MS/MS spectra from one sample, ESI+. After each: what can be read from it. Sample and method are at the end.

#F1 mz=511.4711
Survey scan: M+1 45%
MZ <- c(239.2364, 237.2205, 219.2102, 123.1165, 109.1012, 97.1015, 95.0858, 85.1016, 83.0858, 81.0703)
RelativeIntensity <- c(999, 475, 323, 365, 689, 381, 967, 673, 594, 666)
annotation <- c("C16H31O+", NA, "C16H27+", "C9H15+", "C8H13+", "C7H13+", "C7H11+", "C6H13+", "C6H11+", "C6H9+")
-> Ion formula C32H63O4+; adduct and structure open. Observed at 16.4 min. Energy setting: 25.

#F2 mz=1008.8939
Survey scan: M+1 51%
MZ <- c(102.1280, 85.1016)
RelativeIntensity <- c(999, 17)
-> Ion formula C65H118NO6+; adduct and structure open. Class: Glycerolipids. Observed at 16.4 min. Energy setting: 25.

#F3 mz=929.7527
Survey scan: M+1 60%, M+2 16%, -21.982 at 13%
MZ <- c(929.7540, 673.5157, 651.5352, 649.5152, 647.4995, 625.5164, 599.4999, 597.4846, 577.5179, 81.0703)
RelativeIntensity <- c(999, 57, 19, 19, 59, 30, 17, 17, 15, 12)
annotation <- c("precursor", "C43H70NaO4+", NA, "C41H70NaO4+", "C41H68NaO4+", "C39H70NaO4+", "C37H68NaO4+", "C37H66NaO4+", NA, "C6H9+")
-> Best ion formula, uncertain: C59H102NaO6+. Observed at 16.4 min. Energy setting: 25.

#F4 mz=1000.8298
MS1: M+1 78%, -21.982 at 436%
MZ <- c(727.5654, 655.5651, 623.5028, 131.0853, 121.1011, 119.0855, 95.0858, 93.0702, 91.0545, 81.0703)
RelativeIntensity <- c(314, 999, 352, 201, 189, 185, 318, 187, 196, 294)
annotation <- c("C49H75O4+", "C43H75O4+", "C41H67O4+", "C10H11+", "C9H13+", "C9H11+", "C7H11+", "C7H9+", "C7H7+", "C6H9+")
-> Best ion formula, uncertain: C65H110NO6+. Observed at 16.4 min. Energy setting: 25.

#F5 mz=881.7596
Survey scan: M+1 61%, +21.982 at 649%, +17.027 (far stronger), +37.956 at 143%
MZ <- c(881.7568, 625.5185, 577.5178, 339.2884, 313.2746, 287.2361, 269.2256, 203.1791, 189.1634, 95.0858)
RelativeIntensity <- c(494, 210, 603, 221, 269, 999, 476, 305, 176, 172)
annotation <- c("precursor", "C41H69O4+", "C37H69O4+", NA, "C19H37O3+", "C20H31O+", "C20H29+", "C15H23+", "C14H21+", "C7H11+")
-> Best ion formula, uncertain: C57H101O6+. Observed at 16.5 min. Energy setting: 25.

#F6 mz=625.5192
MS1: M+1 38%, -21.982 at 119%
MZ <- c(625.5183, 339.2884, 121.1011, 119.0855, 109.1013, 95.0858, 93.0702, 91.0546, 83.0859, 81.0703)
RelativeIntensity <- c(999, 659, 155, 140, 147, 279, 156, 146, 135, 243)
annotation <- c("precursor", "C21H39O3+", "C9H13+", "C9H11+", "C8H13+", "C7H11+", "C7H9+", "C7H7+", "C6H11+", "C6H9+")
-> Likely formula C41H70O5 ([M+H-H2O]+, ion C41H69O4+). Class: Glycerolipids. Observed at 16.5 min. Energy setting: 25.

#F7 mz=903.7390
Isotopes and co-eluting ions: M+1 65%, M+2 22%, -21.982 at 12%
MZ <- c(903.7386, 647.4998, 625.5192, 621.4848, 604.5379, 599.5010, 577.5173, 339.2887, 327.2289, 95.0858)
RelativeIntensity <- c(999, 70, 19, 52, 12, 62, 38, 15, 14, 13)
annotation <- c("precursor", "C41H68NaO4+", NA, "C39H66NaO4+", NA, "C37H68NaO4+", "C35H70NaO4+", NA, "C20H32NaO2+", "C7H11+")
-> Likely formula C57H100O6 ([M+Na]+, ion C57H100NaO6+). Class: Glycerolipids. Observed at 16.5 min. Energy setting: 25.

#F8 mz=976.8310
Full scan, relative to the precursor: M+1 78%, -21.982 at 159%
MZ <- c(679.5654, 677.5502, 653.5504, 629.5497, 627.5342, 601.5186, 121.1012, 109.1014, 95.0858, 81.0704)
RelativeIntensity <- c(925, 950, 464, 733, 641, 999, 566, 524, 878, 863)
annotation <- c("C45H75O4+", "C45H73O4+", "C43H73O4+", "C41H73O4+", "C41H71O4+", "C39H69O4+", "C9H13+", "C8H13+", "C7H11+", "C6H9+")
-> Likely formula C63H106O6 ([M+NH4]+, ion C63H110NO6+). Class: Glycerolipids. Observed at 16.5 min. Energy setting: 25.

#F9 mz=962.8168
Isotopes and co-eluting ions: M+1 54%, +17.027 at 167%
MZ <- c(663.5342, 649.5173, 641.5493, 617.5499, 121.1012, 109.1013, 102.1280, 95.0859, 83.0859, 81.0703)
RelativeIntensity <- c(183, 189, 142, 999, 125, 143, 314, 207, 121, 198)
annotation <- c("C44H71O4+", "C43H69O4+", "C42H73O4+", "C40H73O4+", "C9H13+", "C8H13+", NA, "C7H11+", "C6H11+", "C6H9+")
-> Ion formula C62H108NO6+; adduct and structure open. Observed at 16.5 min. Energy setting: 25.

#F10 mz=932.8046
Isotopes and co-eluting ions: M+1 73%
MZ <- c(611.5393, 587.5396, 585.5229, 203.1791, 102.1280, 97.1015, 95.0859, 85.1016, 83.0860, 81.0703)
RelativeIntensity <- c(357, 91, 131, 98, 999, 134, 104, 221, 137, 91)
annotation <- c("C41H71O3+", "C39H71O3+", "C39H69O3+", "C15H23+", "C6H16N+", "C7H13+", "C7H11+", "C6H13+", "C6H11+", "C6H9+")
-> Ion formula C61H106NO5+; adduct and structure open. This ion alone may not settle the call. Observed at 16.5 min. Energy setting: 25.

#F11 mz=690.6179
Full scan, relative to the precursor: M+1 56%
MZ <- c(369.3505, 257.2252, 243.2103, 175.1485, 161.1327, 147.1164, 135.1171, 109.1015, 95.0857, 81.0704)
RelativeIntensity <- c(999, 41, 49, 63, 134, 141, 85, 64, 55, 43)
annotation <- c("C27H45+", NA, "C18H27+", "C13H19+", "C12H17+", "C11H15+", "C10H15+", "C8H13+", "C7H11+", "C6H9+")
-> Level 3: CE 20:4 | C47H76O2 | [M+NH4]+. Observed at 16.5 min. Energy setting: 25.

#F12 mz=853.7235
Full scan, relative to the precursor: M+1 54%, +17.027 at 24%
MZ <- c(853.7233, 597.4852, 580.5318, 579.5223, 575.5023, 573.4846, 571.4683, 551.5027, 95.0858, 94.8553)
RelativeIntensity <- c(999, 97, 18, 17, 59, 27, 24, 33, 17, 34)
annotation <- c("precursor", "C37H66NaO4+", NA, NA, NA, "C35H66NaO4+", "C35H64NaO4+", NA, "C7H11+", NA)
-> Likely formula C53H98O6 ([M+Na]+, ion C53H98NaO6+). Class: Glycerolipids. Observed at 16.5 min. Energy setting: 25.

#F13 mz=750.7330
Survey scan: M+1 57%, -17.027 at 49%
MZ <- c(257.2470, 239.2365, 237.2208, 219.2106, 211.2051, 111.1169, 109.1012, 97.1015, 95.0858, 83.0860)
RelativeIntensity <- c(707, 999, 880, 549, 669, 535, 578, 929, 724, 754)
annotation <- c("C16H33O2+", "C16H31O+", "C16H29O+", "C16H27+", "C14H27O+", "C8H15+", "C8H13+", "C7H13+", "C7H11+", "C6H11+")
-> Level 4: C48H96NO4+. Observed at 16.6 min. Energy setting: 25.

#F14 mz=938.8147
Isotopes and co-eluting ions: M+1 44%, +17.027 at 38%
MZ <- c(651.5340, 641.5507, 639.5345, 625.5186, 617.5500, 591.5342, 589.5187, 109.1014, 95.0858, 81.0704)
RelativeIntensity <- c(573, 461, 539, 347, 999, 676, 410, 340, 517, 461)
annotation <- c("C43H71O4+", "C42H73O4+", "C42H71O4+", "C41H69O4+", "C40H73O4+", "C38H71O4+", "C38H69O4+", "C8H13+", "C7H11+", "C6H9+")
-> Level 3: TG 57:6 | C60H104O6 | [M+NH4]+. Only the total of carbons and double bonds is known. Observed at 16.6 min. Energy setting: 25.

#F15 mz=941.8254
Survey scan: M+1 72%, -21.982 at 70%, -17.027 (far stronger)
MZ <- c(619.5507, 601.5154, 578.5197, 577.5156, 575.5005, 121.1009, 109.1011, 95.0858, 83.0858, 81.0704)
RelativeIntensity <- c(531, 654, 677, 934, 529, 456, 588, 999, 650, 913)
annotation <- c(NA, "C34H69N2O6+", "C39H66N2O+•", "C32H69N2O6+", "C32H67N2O6+", "C9H13+", "C8H13+", "C7H11+", "C6H11+", "C6H9+")
-> Ion formula C59H109N2O6+; adduct and structure open. This ion alone may not settle the call. Observed at 16.6 min. Energy setting: 25.

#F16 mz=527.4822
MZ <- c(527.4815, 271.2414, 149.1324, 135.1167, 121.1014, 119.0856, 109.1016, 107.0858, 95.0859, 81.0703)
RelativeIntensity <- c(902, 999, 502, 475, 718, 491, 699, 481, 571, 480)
annotation <- c("precursor", "C20H31+", "C11H17+", "C10H15+", "C9H13+", "C9H11+", "C8H13+", "C8H11+", "C7H11+", "C6H9+")
-> Precursor ion composition C36H63O2+; no structure assigned. Observed at 16.6 min. Energy setting: 25.

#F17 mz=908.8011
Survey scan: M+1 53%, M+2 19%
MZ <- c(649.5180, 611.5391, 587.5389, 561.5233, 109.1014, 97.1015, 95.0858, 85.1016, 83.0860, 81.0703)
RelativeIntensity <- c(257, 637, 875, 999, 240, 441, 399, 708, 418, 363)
annotation <- c(NA, "C41H71O3+", "C39H71O3+", "C37H69O3+", "C8H13+", "C7H13+", "C7H11+", "C6H13+", "C6H11+", "C6H9+")
-> Ion formula C59H106NO5+; adduct and structure open. Observed at 16.6 min. Energy setting: 25.

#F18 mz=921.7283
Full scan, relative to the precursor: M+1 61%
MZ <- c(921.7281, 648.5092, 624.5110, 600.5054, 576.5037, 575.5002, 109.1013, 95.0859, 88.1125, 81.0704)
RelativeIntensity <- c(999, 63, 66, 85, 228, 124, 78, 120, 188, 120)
annotation <- c("precursor", NA, NA, NA, NA, "C35H68NaO4+", "C8H13+", "C7H11+", NA, "C6H9+")
-> Ion formula C55H103KNaO6+; adduct and structure open. This ion alone may not settle the call. Observed at 16.6 min. Energy setting: 25.

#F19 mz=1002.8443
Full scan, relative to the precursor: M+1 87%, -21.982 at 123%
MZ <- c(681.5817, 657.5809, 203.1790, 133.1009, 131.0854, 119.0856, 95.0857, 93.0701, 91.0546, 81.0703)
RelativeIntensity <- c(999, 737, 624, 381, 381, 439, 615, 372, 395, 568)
annotation <- c("C45H77O4+", "C43H77O4+", "C15H23+", "C10H13+", "C10H11+", "C9H11+", "C7H11+", "C7H9+", "C7H7+", "C6H9+")
-> Likely formula C65H108O6 ([M+NH4]+, ion C65H112NO6+). Class: Glycerolipids. Observed at 16.7 min. Energy setting: 25.

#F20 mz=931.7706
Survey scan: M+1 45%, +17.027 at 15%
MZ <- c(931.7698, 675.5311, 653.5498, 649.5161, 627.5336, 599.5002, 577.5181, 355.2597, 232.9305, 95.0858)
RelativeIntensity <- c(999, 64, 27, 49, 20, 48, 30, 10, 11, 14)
annotation <- c("precursor", "C43H72NaO4+", NA, "C41H70NaO4+", NA, "C37H68NaO4+", NA, "C22H36NaO2+", NA, "C7H11+")
-> Likely formula C59H104O6 ([M+Na]+, ion C59H104NaO6+). Class: Glycerolipids. Observed at 16.7 min. Energy setting: 25.

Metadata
Species: Mus musculus
Instrument: Thermo Q Exactive Plus Orbitrap
Time: 3 h NAC
Material: liver
Genotype: wild type
Method: positive mode, reversed phase C18
Treatment: 24 h fasting then N-acetylcysteine
Sample: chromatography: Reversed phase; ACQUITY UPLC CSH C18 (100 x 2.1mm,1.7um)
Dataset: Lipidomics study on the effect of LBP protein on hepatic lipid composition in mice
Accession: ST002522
